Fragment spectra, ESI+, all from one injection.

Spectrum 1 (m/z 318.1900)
71.0495 40 C4H7O+
95.0856 20 C7H11+
97.0648 21 C6H9O+
99.0441 100 C5H7O2+
101.0598 31 C5H9O2+
107.0492 25 C7H7O+
123.0805 31
125.0598 26 C7H9O2+ (loss of C8H19NO4)
127.1118 35 C8H15O+ (loss of C7H13NO5)
155.1068 23 C9H15O2+ (loss of C6H13NO4)
163.1118 24 C11H15O+ (loss of C4H13NO5)
165.0912 46 C10H13O2+ (loss of C5H15NO4)
176.1183 36
181.1224 20 C11H17O2+ (loss of C4H11NO4)
183.1018 48 C10H15O3+ (loss of C5H13NO3)
191.1069 19 C12H15O2+ (loss of C3H13NO4)
197.1174 22 C11H17O3+ (loss of C4H11NO3)
283.1537 63 C15H23O5+ (loss of H2O + NH3)
C15H28NO6+; most likely C15H24O6 as [M+NH4]+. No structure assigned. Eluted at 138 s.

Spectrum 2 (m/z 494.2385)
85.0286 1 C4H5O2+
107.0492 100 C7H7O+
108.0525 7
121.0649 3 C8H9O+
133.0649 65 C9H9O+
134.0683 6
149.0599 8 C9H9O2+
165.0913 4 C10H13O2+
177.0911 12 C11H13O2+
178.0945 1
191.1068 13 C12H15O2+
192.1102 2
279.1381 2
296.1359 2
297.1480 17 C19H21O3+ (loss of C6H15NO6)
298.1514 3
315.1587 3 C19H23O4+ (loss of C6H13NO5)
447.3466 2
Putatively 1,7-bis(4-hydroxyphenyl)-5-[(2R,3R,4S,5S,6R)-3,4,5-trihydroxy-6-(hydroxymethyl)oxan-2-yl]oxyheptan-3-one (C25H32O9, [M+NH4]+): c1(O)ccc(CCC(=O)CC(CCc2ccc(O)cc2)OC2OC(CO)C(O)C(O)C2O)cc1 No standard was run, so an isomer is possible. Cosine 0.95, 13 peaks. Eluted at 138 s.

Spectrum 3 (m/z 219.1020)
71.0495 17 C4H7O+ (loss of C9H8O2)
95.0856 21 C7H11+ (loss of C6H4O3)
97.0285 11 C5H5O2+ (loss of C8H10O)
99.0805 54 C6H11O+ (loss of C7H4O2)
107.0856 23 C8H11+ (loss of C5H4O3)
109.1012 20
111.0805 16 C7H11O+ (loss of C6H4O2)
121.0648 40 C8H9O+ (loss of C5H6O2)
121.1012 12 C9H13+ (loss of C4H2O3)
122.0728 100 C8H10O+•
145.1013 11 C11H13+ (loss of C2H2O3)
149.1326 44
159.0806 23 C11H11O+ (loss of C2H4O2)
167.1432 90
173.0961 22 C12H13O+ (loss of CH2O2)
185.1537 90
201.0911 29 C13H13O2+ (loss of H2O)
219.1017 23 C13H15O3+ precursor
Ion formula C13H15O3+; adduct and structure open. Eluted at 139 s.

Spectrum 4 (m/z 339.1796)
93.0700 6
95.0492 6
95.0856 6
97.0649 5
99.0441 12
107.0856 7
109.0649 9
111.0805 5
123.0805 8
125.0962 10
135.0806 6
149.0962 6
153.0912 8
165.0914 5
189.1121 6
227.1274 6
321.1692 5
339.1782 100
Unassigned. Eluted at 139 s.

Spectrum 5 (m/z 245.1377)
69.0702 12 C5H9+ (loss of C7H12O5)
79.0544 20 C6H7+ (loss of C6H14O5)
81.0700 17 C6H9+ (loss of C6H12O5)
93.0699 25 C7H9+ (loss of C5H12O5)
95.0855 14 C7H11+ (loss of C5H10O5)
107.0856 12 C8H11+ (loss of C4H10O5)
111.1168 17 C8H15+ (loss of C4H6O5)
119.0856 12 C9H11+ (loss of C3H10O5)
121.1012 93 C9H13+ (loss of C3H8O5)
122.1045 10
135.1168 28 C10H15+ (loss of C2H6O5)
139.1118 56 C9H15O+ (loss of C3H6O4)
145.1012 18 C11H13+ (loss of CH8O5)
163.1118 49 C11H15O+ (loss of CH6O4)
181.1223 16 C11H17O2+ (loss of CH2O2 + H2O)
185.1173 10 C10H17O3+ (loss of C2H4O2)
227.1279 36 C12H19O4+ (loss of H2O)
245.1383 100 C12H21O5+ precursor
C12H21O5+; most likely C12H20O5 as [M+H]+. No structure assigned. Eluted at 138 s.
Possible structures for C12H20O5 [M+H]+ (probability): Pandangolide 1a, CC1CCCCCC(O)C(=O)C(O)CC(=O)O1: 0.09; 6-[5-(carboxymethyl)oxolan-2-yl]hexanoic acid, O=C(O)CCCCCC1CCC(CC(=O)O)O1: 0.05; O=C(O)CCCCCCCC1OC(=O)CC1O: 0.03; other: 0.83

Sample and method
Source: Homo sapiens
Acquired on: Q Exactive
Method: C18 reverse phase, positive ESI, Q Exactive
Extract: ethanol-water (9:1)
Time: day 5
Material: oral cavity swab
